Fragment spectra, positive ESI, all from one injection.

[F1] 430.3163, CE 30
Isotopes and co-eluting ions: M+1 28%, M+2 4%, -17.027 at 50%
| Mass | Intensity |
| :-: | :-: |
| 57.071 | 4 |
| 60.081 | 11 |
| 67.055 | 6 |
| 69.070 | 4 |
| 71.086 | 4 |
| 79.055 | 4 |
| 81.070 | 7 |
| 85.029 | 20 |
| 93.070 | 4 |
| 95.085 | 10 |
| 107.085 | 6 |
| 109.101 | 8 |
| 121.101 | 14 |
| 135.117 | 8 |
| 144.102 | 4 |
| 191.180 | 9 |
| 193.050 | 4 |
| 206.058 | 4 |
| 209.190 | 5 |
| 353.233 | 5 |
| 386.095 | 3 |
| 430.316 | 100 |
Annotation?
Fragments are those of a acylcarnitine. Mass fits CAR 16:1;O2, C23H43NO6, as [M+H]+. Retention time: 11.9 min.
Peaks:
  57.071 = C4H9+
  60.081 = C3H10N+
  67.055 = C5H7+
  69.070 = C5H9+
  71.086 = C5H11+
  79.055 = C6H7+
  81.070 = C6H9+
  85.029 = C4H5O2+
  93.070 = C7H9+
  95.085 = C7H11+
  107.085 = C8H11+
  109.101 = C8H13+
  121.101 = C9H13+
  135.117 = C10H15+
  144.102 = C7H14NO2+
  191.180 = C14H23+
  193.050 = C10H9O4+
  209.190 = C14H25O+
  353.233 = C20H33O5+
  430.316 = C23H44NO6+ precursor

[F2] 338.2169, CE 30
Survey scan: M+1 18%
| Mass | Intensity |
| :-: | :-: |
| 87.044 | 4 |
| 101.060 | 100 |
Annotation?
Ion formula probably C15H32NO7+. Retention time: 12.0 min.
Chance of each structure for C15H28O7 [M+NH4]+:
  0.15 2-[2-[2-(2-acetyloxypropoxy)propoxy]propoxy]ethyl acetate, CC(=O)OCCOCC(C)OCC(C)OCC(C)OC(C)=O
  0.85 not listed
Peaks:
  87.044 = C4H7O2+
  101.060 = C5H9O2+

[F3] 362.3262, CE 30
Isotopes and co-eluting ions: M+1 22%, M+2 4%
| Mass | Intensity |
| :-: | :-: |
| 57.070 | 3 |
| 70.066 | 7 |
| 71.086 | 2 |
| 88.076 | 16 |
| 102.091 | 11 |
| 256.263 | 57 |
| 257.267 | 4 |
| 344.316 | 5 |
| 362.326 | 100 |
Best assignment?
Likely formula C20H43NO4 ([M+H]+, ion C20H44NO4+). Retention time: 12.0 min.
Chance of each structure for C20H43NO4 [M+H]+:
  0.15 CCCCCCCCCCCCN(CCO)CCOCCOCCO (in silico)
  0.06 CCCCCCCCCCCCN(CCOCCO)CCOCCO
  0.79 not listed
Peaks:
  57.070 = C4H9+
  70.066 = C4H8N+
  88.076 = C4H10NO+
  102.091 = C5H12NO+
  256.263 = C16H34NO+
  344.316 = C20H42NO3+
  362.326 = C20H44NO4+ precursor

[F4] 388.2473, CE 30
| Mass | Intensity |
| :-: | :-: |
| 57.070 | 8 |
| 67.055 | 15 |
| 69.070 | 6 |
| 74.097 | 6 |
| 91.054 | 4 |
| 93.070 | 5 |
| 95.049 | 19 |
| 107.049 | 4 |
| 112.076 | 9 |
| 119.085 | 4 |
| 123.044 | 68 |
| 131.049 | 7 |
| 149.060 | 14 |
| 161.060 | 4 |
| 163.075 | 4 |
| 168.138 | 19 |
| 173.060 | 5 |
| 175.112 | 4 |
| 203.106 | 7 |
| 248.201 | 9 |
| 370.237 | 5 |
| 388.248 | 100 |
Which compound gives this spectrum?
Likely formula C23H33NO4 ([M+H]+, ion C23H34NO4+). Retention time: 12.0 min.
Peaks:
  57.070 = C4H9+
  67.055 = C5H7+
  69.070 = C5H9+
  74.097 = C4H12N+
  91.054 = C7H7+
  93.070 = C7H9+
  95.049 = C6H7O+
  107.049 = C7H7O+
  112.076 = C6H10NO+
  119.085 = C9H11+
  123.044 = C7H7O2+
  131.049 = C9H7O+
  149.060 = C9H9O2+
  161.060 = C10H9O2+
  163.075 = C10H11O2+
  168.138 = C10H18NO+
  173.060 = C11H9O2+
  175.112 = C12H15O+
  203.106 = C13H15O2+
  248.201 = C16H26NO+
  370.237 = C23H32NO3+
  388.248 = C23H34NO4+ precursor

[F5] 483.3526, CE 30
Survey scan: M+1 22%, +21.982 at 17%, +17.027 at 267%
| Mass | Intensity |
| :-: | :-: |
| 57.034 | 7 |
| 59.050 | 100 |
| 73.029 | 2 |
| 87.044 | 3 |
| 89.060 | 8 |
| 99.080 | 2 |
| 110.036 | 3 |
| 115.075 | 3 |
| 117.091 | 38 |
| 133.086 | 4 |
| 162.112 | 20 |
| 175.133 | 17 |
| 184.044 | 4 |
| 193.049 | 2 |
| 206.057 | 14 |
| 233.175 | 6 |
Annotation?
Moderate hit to PPG (8), CC(O)COC(C)COC(C)COC(C)COC(C)COC(C)COC(C)COC(C)CO; C24H50O9 as [M+H]+. The formula is firmer than the structure. (Organooxygen compounds). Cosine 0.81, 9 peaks. Retention time: 11.9 min.
Peaks:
  57.034 = C3H5O+
  59.050 = C3H7O+
  99.080 = C6H11O+
  115.075 = C6H11O2+
  117.091 = C6H13O2+
  175.133 = C9H19O3+
  233.175 = C12H25O4+

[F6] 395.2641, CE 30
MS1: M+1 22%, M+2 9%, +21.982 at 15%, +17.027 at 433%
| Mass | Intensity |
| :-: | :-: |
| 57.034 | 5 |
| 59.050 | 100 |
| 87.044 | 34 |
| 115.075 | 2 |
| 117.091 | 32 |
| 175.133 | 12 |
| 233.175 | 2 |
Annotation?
Ion formula probably C19H39O8+. Retention time: 11.9 min.
Peaks:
  57.034 = C3H5O+
  59.050 = C3H7O+
  87.044 = C4H7O2+
  117.091 = C6H13O2+
  175.133 = C9H19O3+

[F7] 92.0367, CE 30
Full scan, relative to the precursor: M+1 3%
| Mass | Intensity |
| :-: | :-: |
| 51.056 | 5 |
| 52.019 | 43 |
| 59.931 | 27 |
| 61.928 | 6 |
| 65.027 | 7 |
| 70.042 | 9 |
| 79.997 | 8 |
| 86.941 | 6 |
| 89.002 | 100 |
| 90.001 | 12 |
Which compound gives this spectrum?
Unassigned. Retention time: 12.1 min.

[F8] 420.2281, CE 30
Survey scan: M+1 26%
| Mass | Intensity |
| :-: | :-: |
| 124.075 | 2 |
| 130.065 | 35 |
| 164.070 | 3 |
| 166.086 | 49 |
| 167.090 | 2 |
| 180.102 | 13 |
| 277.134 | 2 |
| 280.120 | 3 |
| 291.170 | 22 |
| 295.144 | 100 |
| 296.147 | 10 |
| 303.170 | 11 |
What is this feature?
Ion formula probably C25H30N3O3+. Retention time: 11.9 min.
Peaks:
  130.065 = C9H8N+
  166.086 = C9H12NO2+
  180.102 = C10H14NO2+
  291.170 = C16H23N2O3+
  295.144 = C18H19N2O2+
  303.170 = C17H23N2O3+

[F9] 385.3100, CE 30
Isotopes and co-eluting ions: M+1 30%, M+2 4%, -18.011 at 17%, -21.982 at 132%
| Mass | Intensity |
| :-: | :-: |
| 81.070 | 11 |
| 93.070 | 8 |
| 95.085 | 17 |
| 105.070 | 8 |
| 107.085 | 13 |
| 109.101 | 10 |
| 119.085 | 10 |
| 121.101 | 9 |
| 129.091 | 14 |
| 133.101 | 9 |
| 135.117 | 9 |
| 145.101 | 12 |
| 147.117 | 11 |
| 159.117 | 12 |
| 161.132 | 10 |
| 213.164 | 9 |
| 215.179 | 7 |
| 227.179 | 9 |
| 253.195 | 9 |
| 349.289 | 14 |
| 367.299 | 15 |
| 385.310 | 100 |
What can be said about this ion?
Ion formula C26H41O2+; adduct and structure open. Likely class: Steroids and steroid derivatives. Retention time: 12.1 min.
Peaks:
  81.070 = C6H9+
  93.070 = C7H9+
  95.085 = C7H11+
  105.070 = C8H9+
  107.085 = C8H11+
  109.101 = C8H13+
  119.085 = C9H11+
  121.101 = C9H13+
  129.091 = C7H13O2+
  133.101 = C10H13+
  135.117 = C10H15+
  145.101 = C11H13+
  147.117 = C11H15+
  159.117 = C12H15+
  161.132 = C12H17+
  213.164 = C16H21+
  215.179 = C16H23+
  227.179 = C17H23+
  253.195 = C19H25+
  349.289 = C26H37+
  367.299 = C26H39O+
  385.310 = C26H41O2+ precursor

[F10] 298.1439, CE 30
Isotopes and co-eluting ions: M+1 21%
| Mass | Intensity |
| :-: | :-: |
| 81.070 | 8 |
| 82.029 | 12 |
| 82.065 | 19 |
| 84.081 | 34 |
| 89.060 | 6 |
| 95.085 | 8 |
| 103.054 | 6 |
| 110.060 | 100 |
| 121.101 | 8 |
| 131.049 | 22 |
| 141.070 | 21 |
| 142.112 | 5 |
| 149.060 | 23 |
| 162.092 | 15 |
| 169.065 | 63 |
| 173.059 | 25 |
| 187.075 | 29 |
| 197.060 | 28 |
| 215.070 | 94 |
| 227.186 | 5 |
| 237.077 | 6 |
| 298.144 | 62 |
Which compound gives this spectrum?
Ion formula C18H20NO3+; adduct and structure open. Possibly formed in the source. Retention time: 11.9 min.
Peaks:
  81.070 = C6H9+
  82.029 = C4H4NO+
  82.065 = C5H8N+
  84.081 = C5H10N+
  95.085 = C7H11+
  103.054 = C8H7+
  110.060 = C6H8NO+
  121.101 = C9H13+
  131.049 = C9H7O+
  141.070 = C11H9+
  149.060 = C9H9O2+
  162.092 = C10H12NO+
  169.065 = C12H9O+
  173.059 = C11H9O2+
  187.075 = C12H11O2+
  197.060 = C13H9O2+
  215.070 = C13H11O3+
  298.144 = C18H20NO3+ precursor

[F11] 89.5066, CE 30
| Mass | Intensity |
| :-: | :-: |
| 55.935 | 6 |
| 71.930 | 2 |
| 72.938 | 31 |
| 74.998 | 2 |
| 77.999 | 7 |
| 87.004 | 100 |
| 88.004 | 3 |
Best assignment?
No confident match or formula. Retention time: 12.0 min.

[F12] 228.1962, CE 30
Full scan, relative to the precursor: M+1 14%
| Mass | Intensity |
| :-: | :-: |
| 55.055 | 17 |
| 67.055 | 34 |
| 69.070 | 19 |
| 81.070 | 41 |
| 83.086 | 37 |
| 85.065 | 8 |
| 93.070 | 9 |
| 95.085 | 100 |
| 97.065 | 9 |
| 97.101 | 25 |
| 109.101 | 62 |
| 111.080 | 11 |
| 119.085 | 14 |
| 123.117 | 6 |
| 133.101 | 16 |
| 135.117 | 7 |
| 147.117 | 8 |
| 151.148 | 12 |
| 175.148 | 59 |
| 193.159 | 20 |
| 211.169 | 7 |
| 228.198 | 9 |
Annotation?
Ion formula C13H26NO2+; adduct and structure open. Likely class: Fatty Acyls. Retention time: 11.8 min.
Peaks:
  55.055 = C4H7+
  67.055 = C5H7+
  69.070 = C5H9+
  81.070 = C6H9+
  83.086 = C6H11+
  85.065 = C5H9O+
  93.070 = C7H9+
  95.085 = C7H11+
  97.065 = C6H9O+
  97.101 = C7H13+
  109.101 = C8H13+
  111.080 = C7H11O+
  119.085 = C9H11+
  123.117 = C9H15+
  133.101 = C10H13+
  135.117 = C10H15+
  147.117 = C11H15+
  151.148 = C11H19+
  175.148 = C13H19+
  193.159 = C13H21O+
  211.169 = C13H23O2+
  228.198 = C13H26NO2+ precursor

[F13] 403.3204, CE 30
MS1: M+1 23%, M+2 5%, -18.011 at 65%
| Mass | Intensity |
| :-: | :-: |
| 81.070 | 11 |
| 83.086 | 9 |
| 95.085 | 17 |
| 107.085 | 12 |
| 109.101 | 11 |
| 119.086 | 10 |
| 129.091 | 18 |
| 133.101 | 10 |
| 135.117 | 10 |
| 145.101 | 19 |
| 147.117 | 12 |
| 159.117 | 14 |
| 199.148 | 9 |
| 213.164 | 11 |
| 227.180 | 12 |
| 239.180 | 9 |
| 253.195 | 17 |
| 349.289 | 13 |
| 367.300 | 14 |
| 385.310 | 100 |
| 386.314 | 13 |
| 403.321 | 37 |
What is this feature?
Ion formula C26H43O3+; adduct and structure open. Likely class: Steroids and steroid derivatives. Retention time: 12.1 min.
Peaks:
  81.070 = C6H9+
  83.086 = C6H11+
  95.085 = C7H11+
  107.085 = C8H11+
  109.101 = C8H13+
  119.086 = C9H11+
  129.091 = C7H13O2+
  133.101 = C10H13+
  135.117 = C10H15+
  145.101 = C11H13+
  147.117 = C11H15+
  159.117 = C12H15+
  199.148 = C15H19+
  213.164 = C16H21+
  227.180 = C17H23+
  349.289 = C26H37+
  367.300 = C26H39O+
  385.310 = C26H41O2+
  403.321 = C26H43O3+ precursor

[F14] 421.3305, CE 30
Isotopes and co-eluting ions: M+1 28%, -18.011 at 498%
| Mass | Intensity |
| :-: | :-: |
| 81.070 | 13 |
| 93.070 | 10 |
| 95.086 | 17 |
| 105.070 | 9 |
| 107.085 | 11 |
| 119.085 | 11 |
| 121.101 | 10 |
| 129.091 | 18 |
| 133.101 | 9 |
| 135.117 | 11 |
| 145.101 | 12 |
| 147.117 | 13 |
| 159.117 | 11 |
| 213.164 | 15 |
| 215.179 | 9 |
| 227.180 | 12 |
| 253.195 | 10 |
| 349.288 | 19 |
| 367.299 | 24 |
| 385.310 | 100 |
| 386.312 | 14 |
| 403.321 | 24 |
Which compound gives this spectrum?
Ion formula C26H45O4+; adduct and structure open. Likely class: Steroids and steroid derivatives. Retention time: 12.1 min.
Peaks:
  81.070 = C6H9+
  93.070 = C7H9+
  95.086 = C7H11+
  105.070 = C8H9+
  107.085 = C8H11+
  119.085 = C9H11+
  121.101 = C9H13+
  129.091 = C7H13O2+
  133.101 = C10H13+
  135.117 = C10H15+
  145.101 = C11H13+
  147.117 = C11H15+
  159.117 = C12H15+
  213.164 = C16H21+
  215.179 = C16H23+
  227.180 = C17H23+
  349.288 = C26H37+
  367.299 = C26H39O+
  385.310 = C26H41O2+
  403.321 = C26H43O3+

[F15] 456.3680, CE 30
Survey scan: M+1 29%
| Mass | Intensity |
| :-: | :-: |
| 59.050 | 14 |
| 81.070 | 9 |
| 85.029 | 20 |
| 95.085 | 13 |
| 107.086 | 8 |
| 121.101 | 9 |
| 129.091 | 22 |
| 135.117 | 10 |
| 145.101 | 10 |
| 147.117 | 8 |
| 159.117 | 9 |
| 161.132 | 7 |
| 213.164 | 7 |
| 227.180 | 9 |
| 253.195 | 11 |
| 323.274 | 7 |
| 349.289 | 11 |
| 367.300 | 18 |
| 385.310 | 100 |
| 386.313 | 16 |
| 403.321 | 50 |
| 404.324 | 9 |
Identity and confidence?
Ion formula C26H50NO5+; adduct and structure open. Likely class: Steroids and steroid derivatives. Retention time: 12.1 min.
Peaks:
  59.050 = C3H7O+
  81.070 = C6H9+
  85.029 = C4H5O2+
  95.085 = C7H11+
  107.086 = C8H11+
  121.101 = C9H13+
  129.091 = C7H13O2+
  135.117 = C10H15+
  145.101 = C11H13+
  147.117 = C11H15+
  159.117 = C12H15+
  161.132 = C12H17+
  213.164 = C16H21+
  227.180 = C17H23+
  323.274 = C24H35+
  367.300 = C26H39O+
  385.310 = C26H41O2+
  403.321 = C26H43O3+

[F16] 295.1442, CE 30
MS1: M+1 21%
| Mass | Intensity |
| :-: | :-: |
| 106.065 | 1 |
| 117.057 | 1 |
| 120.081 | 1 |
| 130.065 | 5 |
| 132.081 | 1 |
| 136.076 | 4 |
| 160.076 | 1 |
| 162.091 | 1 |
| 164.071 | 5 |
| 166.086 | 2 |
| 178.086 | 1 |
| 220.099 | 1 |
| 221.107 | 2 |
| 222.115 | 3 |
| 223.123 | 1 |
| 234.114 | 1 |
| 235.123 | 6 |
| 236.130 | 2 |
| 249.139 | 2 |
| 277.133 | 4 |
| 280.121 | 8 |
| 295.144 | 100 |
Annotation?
Ion formula C18H19N2O2+; adduct and structure open. Likely class: Indoles and derivatives. Retention time: 11.9 min.
Peaks:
  106.065 = C7H8N+
  120.081 = C8H10N+
  130.065 = C9H8N+
  132.081 = C9H10N+
  136.076 = C8H10NO+
  160.076 = C10H10NO+
  162.091 = C10H12NO+
  164.071 = C9H10NO2+
  166.086 = C9H12NO2+
  178.086 = C10H12NO2+
  220.099 = C15H12N2+•
  221.107 = C15H13N2+
  222.115 = C15H14N2+•
  223.123 = C15H15N2+
  234.114 = C16H14N2+•
  235.123 = C16H15N2+
  236.130 = C16H16N2+•
  249.139 = C17H17N2+
  277.133 = C18H17N2O+
  280.121 = C17H16N2O2+•
  295.144 = C18H19N2O2+ precursor

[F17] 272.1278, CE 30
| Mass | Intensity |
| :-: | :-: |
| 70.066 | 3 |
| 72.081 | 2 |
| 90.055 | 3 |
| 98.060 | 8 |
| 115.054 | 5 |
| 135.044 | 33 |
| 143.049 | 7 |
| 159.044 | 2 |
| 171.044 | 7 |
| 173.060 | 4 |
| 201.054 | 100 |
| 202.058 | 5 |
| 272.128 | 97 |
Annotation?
Putatively Piperyline (C16H17NO3, [M+H]+): O=C(C=CC=Cc1ccc2c(c1)OCO2)N1CCCC1. Compound class: Organoheterocyclic compounds / Benzodioxoles. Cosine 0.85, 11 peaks. Retention time: 12.0 min.
Peaks:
  98.060 = C5H8NO+ (piece *C(=O)N1CCCC1)
  115.054 = C9H7+
  135.044 = C8H7O2+
  143.049 = C10H7O+
  159.044 = C10H7O2+
  171.044 = C11H7O2+
  173.060 = C11H9O2+ (piece *C=CC=Cc1ccc2c(c1)OCO2)
  201.054 = C12H9O3+ (piece *C(=O)C=CC=Cc1ccc2c(c1)OCO2)
  272.128 = C16H18NO3+ precursor

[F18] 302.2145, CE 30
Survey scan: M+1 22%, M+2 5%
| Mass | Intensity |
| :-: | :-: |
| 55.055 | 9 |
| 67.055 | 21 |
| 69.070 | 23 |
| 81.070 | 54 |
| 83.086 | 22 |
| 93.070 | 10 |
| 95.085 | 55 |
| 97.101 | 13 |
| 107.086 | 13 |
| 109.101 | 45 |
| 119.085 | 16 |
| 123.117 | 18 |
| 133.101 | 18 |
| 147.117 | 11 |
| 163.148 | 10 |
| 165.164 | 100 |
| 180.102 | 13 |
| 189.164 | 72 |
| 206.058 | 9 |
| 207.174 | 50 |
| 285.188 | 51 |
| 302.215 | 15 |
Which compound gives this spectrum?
Ion formula probably C16H32NO2S+. Retention time: 12.1 min.
Peaks:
  55.055 = C4H7+
  67.055 = C5H7+
  69.070 = C5H9+
  81.070 = C6H9+
  83.086 = C6H11+
  93.070 = C7H9+
  95.085 = C7H11+
  97.101 = C7H13+
  107.086 = C8H11+
  109.101 = C8H13+
  119.085 = C9H11+
  123.117 = C9H15+
  133.101 = C10H13+
  147.117 = C11H15+
  163.148 = C12H19+
  165.164 = C12H21+
  189.164 = C14H21+
  207.174 = C14H23O+
  285.188 = C16H29O2S+
  302.215 = C16H32NO2S+ precursor

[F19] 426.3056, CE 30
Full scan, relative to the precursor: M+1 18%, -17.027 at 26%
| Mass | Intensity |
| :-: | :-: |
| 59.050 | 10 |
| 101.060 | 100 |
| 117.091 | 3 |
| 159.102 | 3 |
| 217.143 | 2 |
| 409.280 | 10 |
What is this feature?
Likely formula C20H40O8 ([M+NH4]+, ion C20H44NO8+). Likely class: Carboxylic acids and derivatives. Retention time: 12.0 min.
Chance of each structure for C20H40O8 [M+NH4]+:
  0.11 CC(=O)OCC(C)OCC(C)OCC(C)OCC(C)OCC(C)OCC(C)O (in silico)
  0.03 CC(=O)OC(C)COC(C)COC(C)COC(C)COC(C)COC(C)CO (in silico)
  0.86 not listed
Peaks:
  59.050 = C3H7O+
  101.060 = C5H9O2+
  409.280 = C20H41O8+

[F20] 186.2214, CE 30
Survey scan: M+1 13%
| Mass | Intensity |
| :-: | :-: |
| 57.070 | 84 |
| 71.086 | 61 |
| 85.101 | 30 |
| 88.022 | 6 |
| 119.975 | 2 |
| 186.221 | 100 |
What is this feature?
Ion formula C12H28N+; adduct and structure open. Likely class: Organonitrogen compounds. Retention time: 12.1 min.
Peaks:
  57.070 = C4H9+
  71.086 = C5H11+
  85.101 = C6H13+
  186.221 = C12H28N+ precursor

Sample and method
Acquired on: Thermo Scientific Q Exactive Plus
